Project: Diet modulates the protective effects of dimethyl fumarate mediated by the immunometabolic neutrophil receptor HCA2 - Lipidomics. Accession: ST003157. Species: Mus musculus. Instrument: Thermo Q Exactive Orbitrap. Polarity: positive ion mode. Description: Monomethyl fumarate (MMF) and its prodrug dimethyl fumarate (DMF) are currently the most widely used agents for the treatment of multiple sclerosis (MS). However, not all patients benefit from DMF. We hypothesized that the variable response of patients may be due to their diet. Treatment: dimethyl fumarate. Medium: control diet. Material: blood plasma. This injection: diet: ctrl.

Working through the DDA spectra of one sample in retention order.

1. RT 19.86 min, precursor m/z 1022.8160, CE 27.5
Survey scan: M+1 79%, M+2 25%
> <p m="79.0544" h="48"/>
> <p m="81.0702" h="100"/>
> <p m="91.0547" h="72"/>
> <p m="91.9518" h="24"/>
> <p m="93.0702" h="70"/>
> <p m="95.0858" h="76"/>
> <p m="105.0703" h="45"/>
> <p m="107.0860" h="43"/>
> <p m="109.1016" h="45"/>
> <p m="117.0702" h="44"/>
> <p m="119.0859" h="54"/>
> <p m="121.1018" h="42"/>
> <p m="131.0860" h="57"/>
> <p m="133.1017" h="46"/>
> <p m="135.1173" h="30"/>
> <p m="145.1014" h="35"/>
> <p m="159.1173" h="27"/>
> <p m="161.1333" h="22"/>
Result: Best ion formula, uncertain: C67H108NO6+.
Assigned peaks: 79.0544 C6H7+ | 81.0702 C6H9+ | 91.0547 C7H7+ | 93.0702 C7H9+ | 95.0858 C7H11+ | 105.0703 C8H9+ | 107.0860 C8H11+ | 109.1016 C8H13+ | 117.0702 C9H9+ | 119.0859 C9H11+ | 121.1018 C9H13+ | 131.0860 C10H11+ | 133.1017 C10H13+ | 135.1173 C10H15+ | 145.1014 C11H13+ | 159.1173 C12H15+ | 161.1333 C12H17+

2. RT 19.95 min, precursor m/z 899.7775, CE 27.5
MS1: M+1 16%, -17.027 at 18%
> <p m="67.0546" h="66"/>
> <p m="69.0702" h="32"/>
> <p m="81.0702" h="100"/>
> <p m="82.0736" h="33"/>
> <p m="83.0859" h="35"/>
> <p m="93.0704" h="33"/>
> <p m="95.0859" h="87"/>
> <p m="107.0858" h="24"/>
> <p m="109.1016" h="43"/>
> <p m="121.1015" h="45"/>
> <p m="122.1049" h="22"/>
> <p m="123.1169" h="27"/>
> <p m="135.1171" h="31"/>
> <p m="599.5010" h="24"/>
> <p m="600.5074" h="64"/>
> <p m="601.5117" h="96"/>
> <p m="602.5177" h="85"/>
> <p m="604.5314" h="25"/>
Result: Composition C56H103N2O6+; not identified further. This ion alone may not settle the call.
Assigned peaks: 67.0546 C5H7+ | 69.0702 C5H9+ | 81.0702 C6H9+ | 83.0859 C6H11+ | 93.0704 C7H9+ | 95.0859 C7H11+ | 107.0858 C8H11+ | 109.1016 C8H13+ | 121.1015 C9H13+ | 123.1169 C9H15+ | 135.1171 C10H15+ | 601.5117 C38H67NO4+• | 602.5177 C38H68NO4+ | 604.5314 C38H70NO4+

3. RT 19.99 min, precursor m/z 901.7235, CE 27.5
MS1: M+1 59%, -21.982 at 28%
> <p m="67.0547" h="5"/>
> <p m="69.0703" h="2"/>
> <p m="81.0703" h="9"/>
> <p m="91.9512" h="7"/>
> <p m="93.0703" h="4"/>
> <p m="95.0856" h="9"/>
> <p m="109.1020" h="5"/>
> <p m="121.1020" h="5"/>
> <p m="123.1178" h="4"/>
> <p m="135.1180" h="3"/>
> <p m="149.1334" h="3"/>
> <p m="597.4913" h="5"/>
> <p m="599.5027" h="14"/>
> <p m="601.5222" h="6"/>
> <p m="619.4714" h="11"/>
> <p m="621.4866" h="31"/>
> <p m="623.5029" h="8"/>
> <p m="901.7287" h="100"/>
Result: Best ion formula, uncertain: C57H98NaO6+.
Assigned peaks: 67.0547 C5H7+ | 69.0703 C5H9+ | 81.0703 C6H9+ | 93.0703 C7H9+ | 95.0856 C7H11+ | 109.1020 C8H13+ | 121.1020 C9H13+ | 123.1178 C9H15+ | 135.1180 C10H15+ | 149.1334 C11H17+ | 901.7287 precursor

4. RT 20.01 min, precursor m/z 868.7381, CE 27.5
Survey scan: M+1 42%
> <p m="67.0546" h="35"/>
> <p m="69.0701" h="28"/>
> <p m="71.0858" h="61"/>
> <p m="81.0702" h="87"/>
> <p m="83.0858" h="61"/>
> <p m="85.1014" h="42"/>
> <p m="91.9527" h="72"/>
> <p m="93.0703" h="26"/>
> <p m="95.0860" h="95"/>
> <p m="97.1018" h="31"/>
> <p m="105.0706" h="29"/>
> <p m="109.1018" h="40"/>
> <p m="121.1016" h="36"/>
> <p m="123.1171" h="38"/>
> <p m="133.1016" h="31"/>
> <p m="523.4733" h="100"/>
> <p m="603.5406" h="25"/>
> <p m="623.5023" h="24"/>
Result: Composition C55H98NO6+; not identified further. Class: Glycerolipids.
Assigned peaks: 67.0546 C5H7+ | 69.0701 C5H9+ | 71.0858 C5H11+ | 81.0702 C6H9+ | 83.0858 C6H11+ | 85.1014 C6H13+ | 93.0703 C7H9+ | 95.0860 C7H11+ | 97.1018 C7H13+ | 105.0706 C8H9+ | 109.1018 C8H13+ | 121.1016 C9H13+ | 123.1171 C9H15+ | 133.1016 C10H13+ | 523.4733 C33H63O4+ | 623.5023 C41H67O4+

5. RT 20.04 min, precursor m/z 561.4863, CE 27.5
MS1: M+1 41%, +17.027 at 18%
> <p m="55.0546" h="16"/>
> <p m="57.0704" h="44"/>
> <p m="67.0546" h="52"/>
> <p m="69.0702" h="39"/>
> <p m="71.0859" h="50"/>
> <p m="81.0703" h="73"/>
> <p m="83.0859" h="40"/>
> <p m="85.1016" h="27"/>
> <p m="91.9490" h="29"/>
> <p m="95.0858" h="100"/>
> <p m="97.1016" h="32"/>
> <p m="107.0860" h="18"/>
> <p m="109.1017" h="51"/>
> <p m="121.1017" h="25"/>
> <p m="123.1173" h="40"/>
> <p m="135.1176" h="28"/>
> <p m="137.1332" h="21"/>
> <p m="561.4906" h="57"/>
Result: Composition C36H65O4+; not identified further.
Assigned peaks: 55.0546 C4H7+ | 57.0704 C4H9+ | 67.0546 C5H7+ | 69.0702 C5H9+ | 71.0859 C5H11+ | 81.0703 C6H9+ | 83.0859 C6H11+ | 85.1016 C6H13+ | 95.0858 C7H11+ | 97.1016 C7H13+ | 107.0860 C8H11+ | 109.1017 C8H13+ | 121.1017 C9H13+ | 123.1173 C9H15+ | 135.1176 C10H15+ | 137.1332 C10H17+ | 561.4906 precursor

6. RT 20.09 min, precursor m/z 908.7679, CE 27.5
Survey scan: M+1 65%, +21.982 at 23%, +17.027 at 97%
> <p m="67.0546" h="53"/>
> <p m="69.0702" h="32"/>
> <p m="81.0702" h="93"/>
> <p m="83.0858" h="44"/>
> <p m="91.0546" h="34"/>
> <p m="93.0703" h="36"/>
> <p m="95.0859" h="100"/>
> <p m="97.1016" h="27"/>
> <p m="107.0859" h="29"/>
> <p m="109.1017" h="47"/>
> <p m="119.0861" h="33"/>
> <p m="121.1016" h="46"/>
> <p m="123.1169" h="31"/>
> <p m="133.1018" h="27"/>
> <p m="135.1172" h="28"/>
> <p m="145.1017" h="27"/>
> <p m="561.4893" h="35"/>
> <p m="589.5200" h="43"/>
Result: Ion C58H102NO6+, likely [M+NH4]+ of C58H98O6; structure open. Class: Glycerolipids.
Assigned peaks: 67.0546 C5H7+ | 69.0702 C5H9+ | 81.0702 C6H9+ | 83.0858 C6H11+ | 91.0546 C7H7+ | 93.0703 C7H9+ | 95.0859 C7H11+ | 97.1016 C7H13+ | 107.0859 C8H11+ | 109.1017 C8H13+ | 119.0861 C9H11+ | 121.1016 C9H13+ | 123.1169 C9H15+ | 133.1018 C10H13+ | 135.1172 C10H15+ | 145.1017 C11H13+ | 561.4893 C36H65O4+ | 589.5200 C38H69O4+

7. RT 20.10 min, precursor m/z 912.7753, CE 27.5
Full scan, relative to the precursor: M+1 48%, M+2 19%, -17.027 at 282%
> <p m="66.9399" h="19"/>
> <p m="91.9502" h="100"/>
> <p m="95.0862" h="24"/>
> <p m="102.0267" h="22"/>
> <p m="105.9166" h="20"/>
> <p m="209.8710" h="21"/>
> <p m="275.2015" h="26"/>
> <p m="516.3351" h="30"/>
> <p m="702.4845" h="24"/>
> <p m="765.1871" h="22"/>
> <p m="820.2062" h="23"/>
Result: No confident match or formula.

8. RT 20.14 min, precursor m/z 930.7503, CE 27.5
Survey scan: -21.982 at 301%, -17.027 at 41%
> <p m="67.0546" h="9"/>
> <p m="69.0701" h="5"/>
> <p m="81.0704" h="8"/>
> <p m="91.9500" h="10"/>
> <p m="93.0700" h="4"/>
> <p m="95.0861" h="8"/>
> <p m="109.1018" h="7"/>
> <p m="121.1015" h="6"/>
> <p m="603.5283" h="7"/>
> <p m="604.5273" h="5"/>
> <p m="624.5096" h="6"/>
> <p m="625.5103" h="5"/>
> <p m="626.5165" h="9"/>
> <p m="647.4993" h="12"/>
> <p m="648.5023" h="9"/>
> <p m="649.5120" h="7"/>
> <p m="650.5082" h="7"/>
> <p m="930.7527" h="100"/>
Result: Composition C58H101NNaO6+; not identified further. This ion alone may not settle the call.
Assigned peaks: 67.0546 C5H7+ | 69.0701 C5H9+ | 81.0704 C6H9+ | 93.0700 C7H9+ | 95.0861 C7H11+ | 109.1018 C8H13+ | 121.1015 C9H13+ | 603.5283 C38H69NO4+• | 647.4993 C41H68NaO4+ | 649.5120 C42H67NO4+• | 930.7527 precursor

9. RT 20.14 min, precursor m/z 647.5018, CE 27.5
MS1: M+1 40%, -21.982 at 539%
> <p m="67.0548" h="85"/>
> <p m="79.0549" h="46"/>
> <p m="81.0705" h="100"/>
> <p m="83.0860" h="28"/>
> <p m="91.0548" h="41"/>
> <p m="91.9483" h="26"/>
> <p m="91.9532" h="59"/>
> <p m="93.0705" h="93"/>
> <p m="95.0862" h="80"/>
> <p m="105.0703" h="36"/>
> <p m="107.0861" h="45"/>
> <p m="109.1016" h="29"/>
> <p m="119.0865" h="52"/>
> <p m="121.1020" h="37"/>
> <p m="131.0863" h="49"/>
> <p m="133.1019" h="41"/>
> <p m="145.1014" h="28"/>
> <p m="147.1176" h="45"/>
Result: Composition C41H68NaO4+; not identified further. This ion alone may not settle the call.
Assigned peaks: 67.0548 C5H7+ | 79.0549 C6H7+ | 81.0705 C6H9+ | 83.0860 C6H11+ | 91.0548 C7H7+ | 93.0705 C7H9+ | 95.0862 C7H11+ | 105.0703 C8H9+ | 107.0861 C8H11+ | 109.1016 C8H13+ | 119.0865 C9H11+ | 121.1020 C9H13+ | 131.0863 C10H11+ | 133.1019 C10H13+ | 145.1014 C11H13+ | 147.1176 C11H15+

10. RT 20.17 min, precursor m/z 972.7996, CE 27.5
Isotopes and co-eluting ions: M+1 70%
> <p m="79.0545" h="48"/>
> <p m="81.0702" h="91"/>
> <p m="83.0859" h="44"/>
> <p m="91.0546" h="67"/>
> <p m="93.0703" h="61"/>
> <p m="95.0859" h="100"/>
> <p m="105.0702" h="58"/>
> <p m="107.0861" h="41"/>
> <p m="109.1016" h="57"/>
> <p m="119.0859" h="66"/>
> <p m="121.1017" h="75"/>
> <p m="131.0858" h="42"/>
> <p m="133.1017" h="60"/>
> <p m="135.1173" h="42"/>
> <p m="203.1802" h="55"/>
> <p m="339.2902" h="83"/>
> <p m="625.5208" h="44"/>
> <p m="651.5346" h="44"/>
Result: Best ion formula, uncertain: C63H106NO6+.
Assigned peaks: 79.0545 C6H7+ | 81.0702 C6H9+ | 83.0859 C6H11+ | 91.0546 C7H7+ | 93.0703 C7H9+ | 95.0859 C7H11+ | 105.0702 C8H9+ | 107.0861 C8H11+ | 109.1016 C8H13+ | 119.0859 C9H11+ | 121.1017 C9H13+ | 131.0858 C10H11+ | 133.1017 C10H13+ | 135.1173 C10H15+ | 203.1802 C15H23+ | 339.2902 C21H39O3+ | 625.5208 C41H69O4+ | 651.5346 C43H71O4+

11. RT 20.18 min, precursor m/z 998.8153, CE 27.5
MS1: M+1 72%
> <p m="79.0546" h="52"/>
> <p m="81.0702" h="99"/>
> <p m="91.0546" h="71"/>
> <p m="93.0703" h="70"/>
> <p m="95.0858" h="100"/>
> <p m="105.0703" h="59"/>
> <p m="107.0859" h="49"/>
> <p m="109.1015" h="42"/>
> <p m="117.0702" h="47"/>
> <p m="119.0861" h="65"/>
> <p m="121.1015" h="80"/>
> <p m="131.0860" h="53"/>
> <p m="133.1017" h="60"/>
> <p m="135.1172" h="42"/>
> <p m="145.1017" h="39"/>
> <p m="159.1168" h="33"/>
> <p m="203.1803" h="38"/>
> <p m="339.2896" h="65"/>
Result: Best ion formula, uncertain: C65H108NO6+.
Assigned peaks: 79.0546 C6H7+ | 81.0702 C6H9+ | 91.0546 C7H7+ | 93.0703 C7H9+ | 95.0858 C7H11+ | 105.0703 C8H9+ | 107.0859 C8H11+ | 109.1015 C8H13+ | 117.0702 C9H9+ | 119.0861 C9H11+ | 121.1015 C9H13+ | 131.0860 C10H11+ | 133.1017 C10H13+ | 135.1172 C10H15+ | 145.1017 C11H13+ | 159.1168 C12H15+ | 203.1803 C15H23+ | 339.2896 C21H39O3+

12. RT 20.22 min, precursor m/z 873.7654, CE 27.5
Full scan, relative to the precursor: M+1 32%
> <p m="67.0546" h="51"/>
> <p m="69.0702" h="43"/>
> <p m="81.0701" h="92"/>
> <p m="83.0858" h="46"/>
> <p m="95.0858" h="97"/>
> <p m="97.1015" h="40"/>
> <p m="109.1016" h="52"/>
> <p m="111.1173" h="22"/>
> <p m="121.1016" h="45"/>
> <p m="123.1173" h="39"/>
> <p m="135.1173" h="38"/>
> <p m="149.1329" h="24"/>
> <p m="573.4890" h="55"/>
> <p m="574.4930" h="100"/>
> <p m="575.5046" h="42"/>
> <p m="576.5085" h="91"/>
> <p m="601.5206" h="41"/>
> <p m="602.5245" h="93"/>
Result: Composition C54H101N2O6+; not identified further. This ion alone may not settle the call.
Assigned peaks: 67.0546 C5H7+ | 69.0702 C5H9+ | 81.0701 C6H9+ | 83.0858 C6H11+ | 95.0858 C7H11+ | 97.1015 C7H13+ | 109.1016 C8H13+ | 111.1173 C8H15+ | 121.1016 C9H13+ | 123.1173 C9H15+ | 135.1173 C10H15+ | 149.1329 C11H17+

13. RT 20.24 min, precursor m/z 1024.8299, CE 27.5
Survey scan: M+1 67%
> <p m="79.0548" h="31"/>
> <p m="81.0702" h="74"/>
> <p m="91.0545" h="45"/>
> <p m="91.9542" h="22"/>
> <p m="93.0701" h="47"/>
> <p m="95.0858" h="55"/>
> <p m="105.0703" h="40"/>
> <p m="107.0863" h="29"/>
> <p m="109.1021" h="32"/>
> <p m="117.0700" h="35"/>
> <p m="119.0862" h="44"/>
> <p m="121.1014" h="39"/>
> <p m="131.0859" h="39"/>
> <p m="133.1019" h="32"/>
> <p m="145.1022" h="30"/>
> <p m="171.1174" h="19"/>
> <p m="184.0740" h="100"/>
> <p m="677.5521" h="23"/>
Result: The ion is best explained as C67H110NO6+.
Assigned peaks: 79.0548 C6H7+ | 81.0702 C6H9+ | 91.0545 C7H7+ | 93.0701 C7H9+ | 95.0858 C7H11+ | 105.0703 C8H9+ | 107.0863 C8H11+ | 109.1021 C8H13+ | 117.0700 C9H9+ | 119.0862 C9H11+ | 121.1014 C9H13+ | 131.0859 C10H11+ | 133.1019 C10H13+ | 145.1022 C11H13+ | 171.1174 C13H15+ | 184.0740 C9H12O4+• | 677.5521 C45H73O4+

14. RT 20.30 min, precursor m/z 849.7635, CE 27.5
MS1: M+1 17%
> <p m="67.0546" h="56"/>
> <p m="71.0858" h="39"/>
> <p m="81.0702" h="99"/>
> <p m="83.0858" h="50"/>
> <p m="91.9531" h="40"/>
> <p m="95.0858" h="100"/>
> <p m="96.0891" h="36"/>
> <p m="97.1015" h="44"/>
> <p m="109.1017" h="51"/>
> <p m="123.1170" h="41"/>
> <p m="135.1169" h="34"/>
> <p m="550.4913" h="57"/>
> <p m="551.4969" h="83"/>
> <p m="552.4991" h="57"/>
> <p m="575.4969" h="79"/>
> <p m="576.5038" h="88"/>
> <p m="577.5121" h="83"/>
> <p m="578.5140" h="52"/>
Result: Composition C52H101N2O6+; not identified further. This ion alone may not settle the call.
Assigned peaks: 67.0546 C5H7+ | 71.0858 C5H11+ | 81.0702 C6H9+ | 83.0858 C6H11+ | 95.0858 C7H11+ | 97.1015 C7H13+ | 109.1017 C8H13+ | 123.1170 C9H15+ | 135.1169 C10H15+ | 552.4991 C34H66NO4+ | 575.4969 C32H67N2O6+ | 576.5038 C36H66NO4+ | 577.5121 C36H67NO4+• | 578.5140 C36H68NO4+

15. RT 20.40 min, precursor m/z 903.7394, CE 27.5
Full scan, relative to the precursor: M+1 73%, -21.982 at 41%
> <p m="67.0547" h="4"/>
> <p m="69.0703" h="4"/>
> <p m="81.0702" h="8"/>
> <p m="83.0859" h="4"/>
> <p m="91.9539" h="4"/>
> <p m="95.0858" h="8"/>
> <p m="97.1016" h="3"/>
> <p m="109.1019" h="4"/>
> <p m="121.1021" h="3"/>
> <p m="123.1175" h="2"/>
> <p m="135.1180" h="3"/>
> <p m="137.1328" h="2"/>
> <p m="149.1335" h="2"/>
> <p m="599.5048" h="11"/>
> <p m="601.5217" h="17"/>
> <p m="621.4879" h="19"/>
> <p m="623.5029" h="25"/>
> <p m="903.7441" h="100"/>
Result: Ion C57H100NaO6+, likely [M+Na]+ of C57H100O6; structure open. Class: Glycerolipids.
Assigned peaks: 67.0547 C5H7+ | 69.0703 C5H9+ | 81.0702 C6H9+ | 83.0859 C6H11+ | 95.0858 C7H11+ | 97.1016 C7H13+ | 109.1019 C8H13+ | 121.1021 C9H13+ | 123.1175 C9H15+ | 135.1180 C10H15+ | 137.1328 C10H17+ | 149.1335 C11H17+ | 903.7441 precursor

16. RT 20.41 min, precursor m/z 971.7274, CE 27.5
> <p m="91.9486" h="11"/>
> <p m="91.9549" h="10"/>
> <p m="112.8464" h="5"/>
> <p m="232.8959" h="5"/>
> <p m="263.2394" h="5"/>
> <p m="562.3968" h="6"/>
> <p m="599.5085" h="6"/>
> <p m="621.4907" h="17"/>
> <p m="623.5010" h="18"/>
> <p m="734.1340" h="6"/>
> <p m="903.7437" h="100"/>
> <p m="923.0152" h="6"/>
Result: Not annotated.

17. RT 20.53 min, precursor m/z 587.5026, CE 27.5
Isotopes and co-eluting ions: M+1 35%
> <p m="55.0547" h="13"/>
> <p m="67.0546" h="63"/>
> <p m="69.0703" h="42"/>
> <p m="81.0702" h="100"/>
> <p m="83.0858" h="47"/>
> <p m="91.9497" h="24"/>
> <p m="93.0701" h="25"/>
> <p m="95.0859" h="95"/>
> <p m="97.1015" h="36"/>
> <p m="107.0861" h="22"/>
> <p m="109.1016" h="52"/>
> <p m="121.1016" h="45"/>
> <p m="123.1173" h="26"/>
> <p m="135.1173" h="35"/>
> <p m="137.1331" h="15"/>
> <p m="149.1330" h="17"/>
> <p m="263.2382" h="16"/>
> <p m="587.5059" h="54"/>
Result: Best ion formula, uncertain: C38H67O4+.
Assigned peaks: 55.0547 C4H7+ | 67.0546 C5H7+ | 69.0703 C5H9+ | 81.0702 C6H9+ | 83.0858 C6H11+ | 93.0701 C7H9+ | 95.0859 C7H11+ | 97.1015 C7H13+ | 107.0861 C8H11+ | 109.1016 C8H13+ | 121.1016 C9H13+ | 123.1173 C9H15+ | 135.1173 C10H15+ | 137.1331 C10H17+ | 149.1330 C11H17+ | 263.2382 C18H31O+ | 587.5059 precursor

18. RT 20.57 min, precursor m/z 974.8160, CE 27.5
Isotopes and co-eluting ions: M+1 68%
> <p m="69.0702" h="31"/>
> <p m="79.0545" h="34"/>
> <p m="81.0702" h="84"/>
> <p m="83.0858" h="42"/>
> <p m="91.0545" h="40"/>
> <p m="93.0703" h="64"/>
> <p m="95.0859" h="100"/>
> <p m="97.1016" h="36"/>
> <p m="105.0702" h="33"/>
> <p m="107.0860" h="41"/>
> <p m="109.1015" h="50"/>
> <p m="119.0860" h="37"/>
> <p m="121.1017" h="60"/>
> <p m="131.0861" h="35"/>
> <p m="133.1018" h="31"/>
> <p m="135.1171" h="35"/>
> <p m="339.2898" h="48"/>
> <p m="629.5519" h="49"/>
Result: Best ion formula, uncertain: C63H108NO6+.
Assigned peaks: 69.0702 C5H9+ | 79.0545 C6H7+ | 81.0702 C6H9+ | 83.0858 C6H11+ | 91.0545 C7H7+ | 93.0703 C7H9+ | 95.0859 C7H11+ | 97.1016 C7H13+ | 105.0702 C8H9+ | 107.0860 C8H11+ | 109.1015 C8H13+ | 119.0860 C9H11+ | 121.1017 C9H13+ | 131.0861 C10H11+ | 133.1018 C10H13+ | 135.1171 C10H15+ | 339.2898 C21H39O3+ | 629.5519 C41H73O4+

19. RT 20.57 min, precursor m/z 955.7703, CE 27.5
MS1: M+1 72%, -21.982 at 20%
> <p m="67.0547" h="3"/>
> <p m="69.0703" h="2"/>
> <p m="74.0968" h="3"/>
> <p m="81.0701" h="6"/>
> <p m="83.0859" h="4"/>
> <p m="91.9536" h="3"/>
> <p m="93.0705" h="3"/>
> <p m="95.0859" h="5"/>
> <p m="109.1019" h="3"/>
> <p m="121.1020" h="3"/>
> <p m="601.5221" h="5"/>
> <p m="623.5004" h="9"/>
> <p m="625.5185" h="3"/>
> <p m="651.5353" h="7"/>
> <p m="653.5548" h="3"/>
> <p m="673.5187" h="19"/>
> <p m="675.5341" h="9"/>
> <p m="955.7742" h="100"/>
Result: Ion C61H104NaO6+, likely [M+Na]+ of C61H104O6; structure open. Class: Glycerolipids.
Assigned peaks: 67.0547 C5H7+ | 69.0703 C5H9+ | 81.0701 C6H9+ | 83.0859 C6H11+ | 93.0705 C7H9+ | 95.0859 C7H11+ | 109.1019 C8H13+ | 121.1020 C9H13+ | 623.5004 C39H68NaO4+ | 955.7742 precursor

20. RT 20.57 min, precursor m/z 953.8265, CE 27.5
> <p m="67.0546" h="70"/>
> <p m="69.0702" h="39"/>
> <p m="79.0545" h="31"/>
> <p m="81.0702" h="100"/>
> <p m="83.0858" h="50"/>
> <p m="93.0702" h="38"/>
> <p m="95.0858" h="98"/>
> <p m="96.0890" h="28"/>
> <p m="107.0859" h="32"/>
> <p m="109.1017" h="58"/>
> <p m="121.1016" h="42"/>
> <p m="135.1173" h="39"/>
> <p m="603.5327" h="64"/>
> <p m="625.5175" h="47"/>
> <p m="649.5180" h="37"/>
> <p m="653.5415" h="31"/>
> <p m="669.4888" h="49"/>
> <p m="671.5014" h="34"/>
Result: Composition C60H109N2O6+; not identified further. This ion alone may not settle the call.
Assigned peaks: 67.0546 C5H7+ | 69.0702 C5H9+ | 79.0545 C6H7+ | 81.0702 C6H9+ | 83.0858 C6H11+ | 93.0702 C7H9+ | 95.0858 C7H11+ | 107.0859 C8H11+ | 109.1017 C8H13+ | 121.1016 C9H13+ | 135.1173 C10H15+ | 649.5180 C38H69N2O6+ | 653.5415 C42H71NO4+• | 671.5014 C40H67N2O6+

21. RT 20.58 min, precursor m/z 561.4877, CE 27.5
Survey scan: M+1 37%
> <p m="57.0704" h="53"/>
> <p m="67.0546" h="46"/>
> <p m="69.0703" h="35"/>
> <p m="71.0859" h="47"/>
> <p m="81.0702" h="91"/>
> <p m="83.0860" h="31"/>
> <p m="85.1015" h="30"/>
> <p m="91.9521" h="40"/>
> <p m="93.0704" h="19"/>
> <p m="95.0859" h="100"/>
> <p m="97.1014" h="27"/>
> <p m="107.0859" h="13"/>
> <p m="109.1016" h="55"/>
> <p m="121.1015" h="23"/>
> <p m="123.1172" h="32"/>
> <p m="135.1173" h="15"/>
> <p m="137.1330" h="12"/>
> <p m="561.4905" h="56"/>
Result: Composition C36H65O4+; not identified further.
Assigned peaks: 57.0704 C4H9+ | 67.0546 C5H7+ | 69.0703 C5H9+ | 71.0859 C5H11+ | 81.0702 C6H9+ | 83.0860 C6H11+ | 85.1015 C6H13+ | 93.0704 C7H9+ | 95.0859 C7H11+ | 97.1014 C7H13+ | 107.0859 C8H11+ | 109.1016 C8H13+ | 121.1015 C9H13+ | 123.1172 C9H15+ | 135.1173 C10H15+ | 137.1330 C10H17+ | 561.4905 precursor

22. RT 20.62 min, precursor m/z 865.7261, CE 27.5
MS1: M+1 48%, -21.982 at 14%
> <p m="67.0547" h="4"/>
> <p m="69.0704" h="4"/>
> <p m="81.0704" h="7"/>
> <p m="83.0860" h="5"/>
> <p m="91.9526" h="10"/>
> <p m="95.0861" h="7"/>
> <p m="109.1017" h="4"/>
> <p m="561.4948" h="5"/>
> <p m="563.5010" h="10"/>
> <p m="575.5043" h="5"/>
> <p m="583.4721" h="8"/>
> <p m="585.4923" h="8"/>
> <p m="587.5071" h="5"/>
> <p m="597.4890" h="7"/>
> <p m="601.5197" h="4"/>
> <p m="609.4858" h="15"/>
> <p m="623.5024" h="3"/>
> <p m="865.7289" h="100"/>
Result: Ion C54H98NaO6+, likely [M+Na]+ of C54H98O6; structure open. Class: Glycerolipids.
Assigned peaks: 67.0547 C5H7+ | 69.0704 C5H9+ | 81.0704 C6H9+ | 83.0860 C6H11+ | 95.0861 C7H11+ | 109.1017 C8H13+ | 585.4923 C38H65O4+ | 609.4858 C38H66NaO4+ | 623.5024 C39H68NaO4+ | 865.7289 precursor

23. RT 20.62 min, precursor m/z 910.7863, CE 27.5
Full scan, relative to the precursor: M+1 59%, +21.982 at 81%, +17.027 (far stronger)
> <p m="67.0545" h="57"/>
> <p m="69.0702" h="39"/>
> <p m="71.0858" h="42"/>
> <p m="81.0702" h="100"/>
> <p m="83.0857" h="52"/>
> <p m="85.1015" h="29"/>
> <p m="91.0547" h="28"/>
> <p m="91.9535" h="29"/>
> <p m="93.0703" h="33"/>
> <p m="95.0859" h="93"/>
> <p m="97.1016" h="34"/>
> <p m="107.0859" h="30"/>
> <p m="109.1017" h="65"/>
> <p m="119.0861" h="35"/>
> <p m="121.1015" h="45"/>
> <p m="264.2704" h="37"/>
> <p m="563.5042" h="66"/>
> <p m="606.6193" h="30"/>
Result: Composition C58H104NO6+; not identified further. Class: Glycerolipids.
Assigned peaks: 67.0545 C5H7+ | 69.0702 C5H9+ | 71.0858 C5H11+ | 81.0702 C6H9+ | 83.0857 C6H11+ | 85.1015 C6H13+ | 91.0547 C7H7+ | 93.0703 C7H9+ | 95.0859 C7H11+ | 97.1016 C7H13+ | 107.0859 C8H11+ | 109.1017 C8H13+ | 119.0861 C9H11+ | 121.1015 C9H13+ | 264.2704 C18H34N+ | 563.5042 C36H67O4+ | 606.6193 C40H80NO2+

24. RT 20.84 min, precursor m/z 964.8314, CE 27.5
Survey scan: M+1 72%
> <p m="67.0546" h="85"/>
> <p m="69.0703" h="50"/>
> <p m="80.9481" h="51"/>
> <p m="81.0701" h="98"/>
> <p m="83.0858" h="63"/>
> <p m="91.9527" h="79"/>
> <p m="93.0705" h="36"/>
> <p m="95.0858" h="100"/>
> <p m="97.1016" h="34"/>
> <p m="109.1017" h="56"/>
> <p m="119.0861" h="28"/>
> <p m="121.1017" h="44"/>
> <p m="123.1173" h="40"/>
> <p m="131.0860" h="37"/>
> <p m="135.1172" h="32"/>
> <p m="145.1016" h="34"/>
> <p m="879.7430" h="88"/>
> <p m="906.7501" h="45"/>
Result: Composition C62H110NO6+; not identified further.
Assigned peaks: 67.0546 C5H7+ | 69.0703 C5H9+ | 81.0701 C6H9+ | 83.0858 C6H11+ | 93.0705 C7H9+ | 95.0858 C7H11+ | 97.1016 C7H13+ | 109.1017 C8H13+ | 119.0861 C9H11+ | 121.1017 C9H13+ | 123.1173 C9H15+ | 131.0860 C10H11+ | 135.1172 C10H15+ | 145.1016 C11H13+ | 879.7430 C57H99O6+ (C5H11N lost)

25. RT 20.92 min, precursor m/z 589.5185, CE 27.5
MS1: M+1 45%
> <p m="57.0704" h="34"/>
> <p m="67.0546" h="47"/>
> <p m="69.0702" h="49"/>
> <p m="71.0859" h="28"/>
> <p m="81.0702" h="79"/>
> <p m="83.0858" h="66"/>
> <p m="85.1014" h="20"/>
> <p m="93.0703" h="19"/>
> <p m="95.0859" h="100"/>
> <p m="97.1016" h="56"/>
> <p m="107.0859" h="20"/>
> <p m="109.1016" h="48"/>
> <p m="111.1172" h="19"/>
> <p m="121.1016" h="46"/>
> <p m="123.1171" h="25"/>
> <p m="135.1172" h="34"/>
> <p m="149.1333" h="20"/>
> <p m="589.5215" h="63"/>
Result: Composition C38H69O4+; not identified further. Class: Glycerolipids.
Assigned peaks: 57.0704 C4H9+ | 67.0546 C5H7+ | 69.0702 C5H9+ | 71.0859 C5H11+ | 81.0702 C6H9+ | 83.0858 C6H11+ | 85.1014 C6H13+ | 93.0703 C7H9+ | 95.0859 C7H11+ | 97.1016 C7H13+ | 107.0859 C8H11+ | 109.1016 C8H13+ | 111.1172 C8H15+ | 121.1016 C9H13+ | 123.1171 C9H15+ | 135.1172 C10H15+ | 149.1333 C11H17+ | 589.5215 precursor

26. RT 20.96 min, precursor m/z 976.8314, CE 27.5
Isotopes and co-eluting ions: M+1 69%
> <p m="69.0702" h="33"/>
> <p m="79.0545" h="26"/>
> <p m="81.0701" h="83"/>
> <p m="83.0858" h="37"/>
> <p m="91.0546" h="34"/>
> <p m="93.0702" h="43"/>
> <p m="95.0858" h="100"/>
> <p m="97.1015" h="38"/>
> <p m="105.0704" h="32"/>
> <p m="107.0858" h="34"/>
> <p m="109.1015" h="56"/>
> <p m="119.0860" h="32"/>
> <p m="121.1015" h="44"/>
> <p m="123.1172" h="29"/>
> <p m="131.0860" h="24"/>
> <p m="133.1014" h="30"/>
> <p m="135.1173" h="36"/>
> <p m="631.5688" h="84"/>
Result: triacylglycerol; TG 60:8; C63H106O6; [M+NH4]+.
Assigned peaks: 69.0702 C5H9+ | 79.0545 C6H7+ | 81.0701 C6H9+ | 83.0858 C6H11+ | 91.0546 C7H7+ | 93.0702 C7H9+ | 95.0858 C7H11+ | 97.1015 C7H13+ | 105.0704 C8H9+ | 107.0858 C8H11+ | 109.1015 C8H13+ | 119.0860 C9H11+ | 121.1015 C9H13+ | 123.1172 C9H15+ | 131.0860 C10H11+ | 133.1014 C10H13+ | 135.1173 C10H15+ | 631.5688 C41H75O4+

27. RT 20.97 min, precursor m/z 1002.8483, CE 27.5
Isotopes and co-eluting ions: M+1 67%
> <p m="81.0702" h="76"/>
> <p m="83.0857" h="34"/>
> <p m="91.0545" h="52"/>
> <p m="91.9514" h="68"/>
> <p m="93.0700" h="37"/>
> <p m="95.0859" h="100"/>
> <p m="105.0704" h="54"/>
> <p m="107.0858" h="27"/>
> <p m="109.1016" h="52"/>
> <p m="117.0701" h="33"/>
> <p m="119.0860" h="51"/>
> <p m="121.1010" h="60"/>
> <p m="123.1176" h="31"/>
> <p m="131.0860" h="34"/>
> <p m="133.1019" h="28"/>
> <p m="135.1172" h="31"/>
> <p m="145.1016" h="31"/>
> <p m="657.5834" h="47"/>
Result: Composition C65H112NO6+; not identified further.
Assigned peaks: 81.0702 C6H9+ | 83.0857 C6H11+ | 91.0545 C7H7+ | 93.0700 C7H9+ | 95.0859 C7H11+ | 105.0704 C8H9+ | 107.0858 C8H11+ | 109.1016 C8H13+ | 117.0701 C9H9+ | 119.0860 C9H11+ | 121.1010 C9H13+ | 123.1176 C9H15+ | 131.0860 C10H11+ | 133.1019 C10H13+ | 135.1172 C10H15+ | 145.1016 C11H13+ | 657.5834 C43H77O4+

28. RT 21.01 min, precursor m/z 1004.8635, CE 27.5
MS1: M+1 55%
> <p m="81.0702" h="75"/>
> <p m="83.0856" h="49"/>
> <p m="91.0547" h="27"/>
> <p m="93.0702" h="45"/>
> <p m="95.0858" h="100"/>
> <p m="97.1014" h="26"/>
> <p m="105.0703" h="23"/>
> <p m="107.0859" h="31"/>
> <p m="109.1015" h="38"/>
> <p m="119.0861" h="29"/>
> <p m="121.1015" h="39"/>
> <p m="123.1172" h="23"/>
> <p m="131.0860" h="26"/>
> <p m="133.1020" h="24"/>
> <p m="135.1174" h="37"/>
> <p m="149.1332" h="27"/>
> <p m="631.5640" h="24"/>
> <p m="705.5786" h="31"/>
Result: [M+NH4]+ of TG 62:8, C65H110O6 (rule-based lipid annotation).
Assigned peaks: 81.0702 C6H9+ | 83.0856 C6H11+ | 91.0547 C7H7+ | 93.0702 C7H9+ | 95.0858 C7H11+ | 97.1014 C7H13+ | 105.0703 C8H9+ | 107.0859 C8H11+ | 109.1015 C8H13+ | 119.0861 C9H11+ | 121.1015 C9H13+ | 123.1172 C9H15+ | 131.0860 C10H11+ | 133.1020 C10H13+ | 135.1174 C10H15+ | 149.1332 C11H17+ | 631.5640 C41H75O4+ | 705.5786 C47H77O4+

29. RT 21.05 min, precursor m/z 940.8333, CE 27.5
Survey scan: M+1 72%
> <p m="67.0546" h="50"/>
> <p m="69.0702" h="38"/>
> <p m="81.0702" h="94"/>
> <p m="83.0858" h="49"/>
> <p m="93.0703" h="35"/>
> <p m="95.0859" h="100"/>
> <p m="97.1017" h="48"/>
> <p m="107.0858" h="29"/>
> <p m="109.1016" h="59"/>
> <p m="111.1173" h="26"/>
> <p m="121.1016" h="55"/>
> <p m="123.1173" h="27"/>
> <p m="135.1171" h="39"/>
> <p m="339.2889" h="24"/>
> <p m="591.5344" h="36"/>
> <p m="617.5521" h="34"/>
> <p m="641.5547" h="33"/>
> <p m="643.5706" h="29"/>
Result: Lipid: TG 57:5 (C60H106O6, [M+NH4]+). Only the total of carbons and double bonds is known.
Assigned peaks: 67.0546 C5H7+ | 69.0702 C5H9+ | 81.0702 C6H9+ | 83.0858 C6H11+ | 93.0703 C7H9+ | 95.0859 C7H11+ | 97.1017 C7H13+ | 107.0858 C8H11+ | 109.1016 C8H13+ | 111.1173 C8H15+ | 121.1016 C9H13+ | 123.1173 C9H15+ | 135.1171 C10H15+ | 339.2889 C21H39O3+ | 591.5344 C38H71O4+ | 617.5521 C40H73O4+ | 641.5547 C42H73O4+ | 643.5706 C42H75O4+
